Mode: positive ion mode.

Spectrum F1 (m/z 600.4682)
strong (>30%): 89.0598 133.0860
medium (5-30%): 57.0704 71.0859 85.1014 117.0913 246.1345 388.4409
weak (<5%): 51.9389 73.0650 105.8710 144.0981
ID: Main product ions: 133.0860 C6H13O3+, 89.0598 C4H9O2+. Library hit: Polidocanol; C30H62O10; [M+NH4]+; CCCCCCCCCCCCOCCOCCOCCOCCOCCOCCOCCOCCOCCO. Chain isomers are possible. Class: Organooxygen compounds. Retention time: 424 s.

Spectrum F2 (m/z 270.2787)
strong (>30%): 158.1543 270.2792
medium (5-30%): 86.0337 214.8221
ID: The ion is C17H36NO+. (p = 0.96). Retention time: 429 s.

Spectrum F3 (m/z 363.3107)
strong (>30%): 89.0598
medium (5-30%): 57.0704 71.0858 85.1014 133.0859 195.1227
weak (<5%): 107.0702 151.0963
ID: Tentative: 3,6,9,12-Tetraoxatetracosan-1-ol (C20H42O5, [M+H]+), CCCCCCCCCCCCOCCOCCOCCOCCO, or a close isomer. Chain, branch and double-bond positions are not determined. Retention time: 429 s.

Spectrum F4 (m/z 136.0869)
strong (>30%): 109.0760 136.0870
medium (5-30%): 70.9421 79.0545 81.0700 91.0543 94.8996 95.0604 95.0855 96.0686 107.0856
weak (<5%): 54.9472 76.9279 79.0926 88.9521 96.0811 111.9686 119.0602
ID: Fragments: 109.0760 C6H9N2+, 95.0604 C5H7N2+, 81.0700 C6H9+, 79.0545 C6H7+. The ion is C7H10N3+. (p = 1.00). Retention time: 430 s.

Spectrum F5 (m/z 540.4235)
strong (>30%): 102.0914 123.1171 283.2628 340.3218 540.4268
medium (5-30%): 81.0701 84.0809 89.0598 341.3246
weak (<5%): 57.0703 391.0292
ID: Main product ions: 340.3218 C21H42NO2+, 283.2628 C18H35O2+, 123.1171 C9H15+, 102.0914 C5H12NO+, 84.0809 C5H10N+, 81.0701 C6H9+. C31H58NO6+; most likely C31H57NO6 as [M+H]+. No structure assigned. Likely class: Fatty Acyls. (p = 0.95). Retention time: 443 s.
Chance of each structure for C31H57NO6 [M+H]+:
CCCCCCCCCCCCCCCC(=O)OCCN1C(C)(C)CC(OC(=O)CCC(=O)O)CC1(C)C (in silico) (23%)
something else (77%)

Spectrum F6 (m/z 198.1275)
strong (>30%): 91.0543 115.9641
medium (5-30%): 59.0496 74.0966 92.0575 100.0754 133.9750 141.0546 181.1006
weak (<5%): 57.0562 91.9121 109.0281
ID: Peaks explained: 181.1006 C14H13+, 91.0543 C7H7+. The ion is C14H16N+. Likely class: Benzene and substituted derivatives. (p = 1.00). Retention time: 447 s.

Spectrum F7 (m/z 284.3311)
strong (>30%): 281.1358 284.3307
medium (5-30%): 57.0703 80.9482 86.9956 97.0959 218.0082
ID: Not annotated. Retention time: 449 s.

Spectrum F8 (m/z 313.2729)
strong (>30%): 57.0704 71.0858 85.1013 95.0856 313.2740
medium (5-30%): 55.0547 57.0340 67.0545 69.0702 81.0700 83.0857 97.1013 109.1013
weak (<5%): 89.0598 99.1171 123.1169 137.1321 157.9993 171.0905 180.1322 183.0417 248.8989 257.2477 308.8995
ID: Fragment formulas: 95.0856 C7H11+, 85.1013 C6H13+, 81.0700 C6H9+, 71.0858 C5H11+, 57.0704 C4H9+, 57.0340 C3H5O+. The ion is C19H37O3+. Likely class: Glycerolipids. (p = 1.00). Retention time: 457 s.

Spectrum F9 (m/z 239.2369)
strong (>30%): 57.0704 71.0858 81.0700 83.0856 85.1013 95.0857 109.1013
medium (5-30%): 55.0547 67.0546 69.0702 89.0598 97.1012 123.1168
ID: Assigned ions: 109.1013 C8H13+, 95.0857 C7H11+, 85.1013 C6H13+, 81.0700 C6H9+, 71.0858 C5H11+, 57.0704 C4H9+. The ion is C16H31O+. Likely class: Fatty Acyls. (p = 1.00). Retention time: 458 s.

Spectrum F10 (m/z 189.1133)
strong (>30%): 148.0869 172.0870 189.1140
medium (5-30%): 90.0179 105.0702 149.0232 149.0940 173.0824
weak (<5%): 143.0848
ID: Assigned ions: 173.0824 C9H9N4+, 172.0870 C10H10N3+, 148.0869 C8H10N3+, 105.0702 C8H9+. The ion is C10H13N4+. (p = 1.00). Retention time: 462 s.

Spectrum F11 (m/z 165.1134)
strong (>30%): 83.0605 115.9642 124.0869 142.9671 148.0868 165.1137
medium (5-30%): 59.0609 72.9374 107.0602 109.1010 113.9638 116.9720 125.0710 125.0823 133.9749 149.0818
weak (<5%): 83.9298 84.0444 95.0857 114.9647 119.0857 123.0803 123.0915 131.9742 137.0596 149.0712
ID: Fragment formulas: 148.0868 C8H10N3+, 124.0869 C6H10N3+, 83.0605 C4H7N2+. The ion is C8H13N4+. (p = 1.00). Retention time: 464 s.

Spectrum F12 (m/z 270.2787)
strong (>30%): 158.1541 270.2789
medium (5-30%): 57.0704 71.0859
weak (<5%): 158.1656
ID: Peaks explained: 158.1541 C9H20NO+, 71.0859 C5H11+, 57.0704 C4H9+. C17H36NO+; most likely C17H35NO as [M+H]+. No structure assigned. (p = 0.97). Retention time: 470 s.
Chance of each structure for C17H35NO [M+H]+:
N,N-bis(2-ethylhexyl)formamide, CCCCC(CC)CN(C=O)CC(CC)CCCC (28%)
N,N-dioctylformamide, CCCCCCCCN(C=O)CCCCCCCC (6%)
N-octylnonanamide, CCCCCCCCNC(=O)CCCCCCCC (4%)
something else (62%)

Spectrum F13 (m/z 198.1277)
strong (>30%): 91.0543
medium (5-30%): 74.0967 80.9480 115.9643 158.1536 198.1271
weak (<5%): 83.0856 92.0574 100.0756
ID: The ion is C14H16N+. Likely class: Benzene and substituted derivatives. (p = 1.00). Retention time: 481 s.

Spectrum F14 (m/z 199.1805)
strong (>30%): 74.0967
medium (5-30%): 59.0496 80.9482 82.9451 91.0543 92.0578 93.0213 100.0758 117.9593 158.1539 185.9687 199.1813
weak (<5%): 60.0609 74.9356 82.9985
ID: Fragments: 158.1539 C9H20NO+, 91.0543 C7H7+, 74.0967 C4H12N+. C11H23N2O+; most likely C11H22N2O as [M+H]+. No structure assigned. Likely class: Organic carbonic acids and derivatives. (p = 0.90). Retention time: 488 s.
Chance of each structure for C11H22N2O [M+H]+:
3-cyclohexyl-1,1-diethylurea, CCN(CC)C(=O)NC1CCCCC1 (38%)
something else (62%)

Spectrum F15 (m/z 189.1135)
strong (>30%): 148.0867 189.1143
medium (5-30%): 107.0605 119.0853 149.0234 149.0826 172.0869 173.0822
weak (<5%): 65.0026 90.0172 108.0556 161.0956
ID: Fragment formulas: 172.0869 C10H10N3+, 148.0867 C8H10N3+, 107.0605 C6H7N2+. The ion is C10H13N4+. (p = 0.92). Retention time: 493 s.

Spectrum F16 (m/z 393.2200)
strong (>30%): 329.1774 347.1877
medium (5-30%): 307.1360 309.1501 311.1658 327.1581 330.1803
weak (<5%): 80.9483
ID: Unassigned. Retention time: 494 s.

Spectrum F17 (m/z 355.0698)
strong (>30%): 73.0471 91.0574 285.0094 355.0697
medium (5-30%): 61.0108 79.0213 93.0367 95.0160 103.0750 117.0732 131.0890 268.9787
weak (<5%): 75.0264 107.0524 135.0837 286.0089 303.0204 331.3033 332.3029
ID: Not annotated. Retention time: 495 s.

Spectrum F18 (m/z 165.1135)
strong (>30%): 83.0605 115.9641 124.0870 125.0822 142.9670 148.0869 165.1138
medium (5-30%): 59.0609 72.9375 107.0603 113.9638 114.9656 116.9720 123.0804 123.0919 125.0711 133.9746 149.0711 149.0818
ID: The ion is C8H13N4+. (p = 1.00). Retention time: 496 s.

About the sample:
Mass spectrometer: Q Exactive
Run type: blank
Study: SEED - Saliva Dataset
Accession: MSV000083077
